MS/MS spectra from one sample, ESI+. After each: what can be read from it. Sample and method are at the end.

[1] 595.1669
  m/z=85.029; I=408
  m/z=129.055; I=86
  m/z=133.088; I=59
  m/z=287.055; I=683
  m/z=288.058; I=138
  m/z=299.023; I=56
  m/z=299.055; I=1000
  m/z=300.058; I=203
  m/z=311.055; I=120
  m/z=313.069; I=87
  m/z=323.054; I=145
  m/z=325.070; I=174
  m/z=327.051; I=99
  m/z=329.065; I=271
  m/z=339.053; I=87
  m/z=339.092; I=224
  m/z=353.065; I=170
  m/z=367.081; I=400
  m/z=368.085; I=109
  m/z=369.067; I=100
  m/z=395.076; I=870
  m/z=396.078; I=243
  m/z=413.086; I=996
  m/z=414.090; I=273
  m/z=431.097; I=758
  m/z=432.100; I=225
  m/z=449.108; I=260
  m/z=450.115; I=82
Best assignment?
Ion formula C27H31O15+; adduct and structure open. tR 203 s.
Peaks: 449.108 = C21H21O11+; 431.097 = C21H19O10+; 413.086 = C21H17O9+; 369.067 = C12H17O13+; 367.081 = C20H15O7+; 353.065 = C19H13O7+; 339.092 = C12H19O11+; 329.065 = C17H13O7+; 327.051 = C17H11O7+; 325.070 = C18H13O6+; 323.054 = C18H11O6+; 311.055 = C17H11O6+; 299.055 = C16H11O6+; 287.055 = C15H11O6+; 129.055 = C6H9O3+; 85.029 = C4H5O2+

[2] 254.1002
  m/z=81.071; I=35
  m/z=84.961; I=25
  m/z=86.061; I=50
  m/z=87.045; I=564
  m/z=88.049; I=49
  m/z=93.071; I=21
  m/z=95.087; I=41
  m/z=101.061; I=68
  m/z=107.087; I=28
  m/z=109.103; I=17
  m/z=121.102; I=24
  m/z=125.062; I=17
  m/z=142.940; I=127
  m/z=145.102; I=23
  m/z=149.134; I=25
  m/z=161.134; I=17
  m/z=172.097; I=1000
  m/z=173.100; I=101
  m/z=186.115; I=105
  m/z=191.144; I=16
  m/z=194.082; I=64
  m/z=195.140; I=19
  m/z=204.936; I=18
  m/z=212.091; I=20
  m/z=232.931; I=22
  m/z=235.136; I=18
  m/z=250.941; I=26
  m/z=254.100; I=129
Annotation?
Ion C10H17NNaO5+, likely [M+Na]+ of C10H17NO5; structure open. Likely class: Carboxylic acids and derivatives. This ion alone may not settle the call. tR 206 s.
Peaks: 254.100 = precursor; 194.082 = C10H12NO3+ (loss of H5NaO2); 172.097 = C8H14NO3+ (loss of C2H3NaO2); 87.045 = C4H7O2+

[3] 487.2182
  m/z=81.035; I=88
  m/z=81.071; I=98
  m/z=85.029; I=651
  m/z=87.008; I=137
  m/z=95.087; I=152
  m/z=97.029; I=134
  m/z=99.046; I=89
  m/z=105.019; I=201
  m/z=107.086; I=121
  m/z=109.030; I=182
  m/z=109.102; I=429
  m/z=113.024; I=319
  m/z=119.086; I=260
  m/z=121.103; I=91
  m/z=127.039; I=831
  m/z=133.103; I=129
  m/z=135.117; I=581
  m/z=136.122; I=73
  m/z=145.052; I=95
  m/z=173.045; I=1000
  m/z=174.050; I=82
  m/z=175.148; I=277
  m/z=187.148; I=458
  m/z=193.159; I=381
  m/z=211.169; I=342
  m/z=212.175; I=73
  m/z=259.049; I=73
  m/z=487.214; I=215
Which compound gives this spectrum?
Best formula C23H34O11 as [M+H]+; not identified further. tR 208 s.
Peaks: 487.214 = precursor; 211.169 = C13H23O2+; 193.159 = C13H21O+; 187.148 = C14H19+; 175.148 = C13H19+; 173.045 = C7H9O5+; 135.117 = C10H15+; 127.039 = C6H7O3+; 119.086 = C9H11+; 113.024 = C5H5O3+; 109.102 = C8H13+; 107.086 = C8H11+; 105.019 = C3H5O4+; 97.029 = C5H5O2+; 87.008 = C3H3O3+; 85.029 = C4H5O2+

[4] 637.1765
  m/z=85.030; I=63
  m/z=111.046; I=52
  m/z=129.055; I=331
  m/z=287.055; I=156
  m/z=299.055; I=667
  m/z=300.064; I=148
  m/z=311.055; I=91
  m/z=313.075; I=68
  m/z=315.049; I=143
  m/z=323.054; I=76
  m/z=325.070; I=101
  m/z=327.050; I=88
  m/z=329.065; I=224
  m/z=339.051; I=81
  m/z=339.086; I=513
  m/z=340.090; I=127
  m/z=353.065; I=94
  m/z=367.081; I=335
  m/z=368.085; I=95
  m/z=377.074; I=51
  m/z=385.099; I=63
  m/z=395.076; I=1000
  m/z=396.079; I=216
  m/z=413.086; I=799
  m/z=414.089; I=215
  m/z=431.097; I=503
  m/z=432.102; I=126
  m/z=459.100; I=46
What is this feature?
Ion C29H33O16+, likely [M+H]+ of C29H32O16; structure open. tR 209 s.
Peaks: 459.100 = C15H23O16+; 431.097 = C21H19O10+; 413.086 = C21H17O9+; 395.076 = C21H15O8+; 385.099 = C13H21O13+; 377.074 = C14H17O12+; 367.081 = C20H15O7+; 353.065 = C19H13O7+; 339.086 = C19H15O6+; 339.051 = C18H11O7+; 329.065 = C17H13O7+; 327.050 = C17H11O7+; 325.070 = C18H13O6+; 311.055 = C17H11O6+; 300.064 = C16H12O6+•; 299.055 = C16H11O6+; 287.055 = C15H11O6+; 129.055 = C6H9O3+

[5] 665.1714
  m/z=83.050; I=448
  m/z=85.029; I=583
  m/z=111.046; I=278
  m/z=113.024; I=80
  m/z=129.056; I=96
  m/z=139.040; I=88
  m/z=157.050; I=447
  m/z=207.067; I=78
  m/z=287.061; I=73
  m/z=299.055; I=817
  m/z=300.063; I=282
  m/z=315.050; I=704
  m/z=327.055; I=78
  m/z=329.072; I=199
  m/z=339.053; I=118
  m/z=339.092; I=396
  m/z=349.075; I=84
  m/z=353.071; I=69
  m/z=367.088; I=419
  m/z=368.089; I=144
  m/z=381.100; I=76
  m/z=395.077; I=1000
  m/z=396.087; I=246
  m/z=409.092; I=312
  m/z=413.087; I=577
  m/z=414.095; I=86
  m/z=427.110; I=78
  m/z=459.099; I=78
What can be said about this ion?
Ion C30H33O17+, likely [M+H]+ of C30H32O17; structure open. tR 210 s.
Peaks: 459.099 = C15H23O16+; 427.110 = C15H23O14+; 413.087 = C21H17O9+; 409.092 = C22H17O8+; 395.077 = C21H15O8+; 367.088 = C13H19O12+; 353.071 = C12H17O12+; 339.092 = C12H19O11+; 329.072 = C10H17O12+; 315.050 = C16H11O7+; 300.063 = C16H12O6+•; 299.055 = C16H11O6+; 287.061 = C8H15O11+; 157.050 = C7H9O4+; 129.056 = C6H9O3+; 113.024 = C5H5O3+; 85.029 = C4H5O2+; 83.050 = C5H7O+

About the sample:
Organism: Zea mays
MS platform: Q-Exactive
Method: Q-Exactive LC-MS/MS
Health: infected
Data set: 3D-Maize I
Accession: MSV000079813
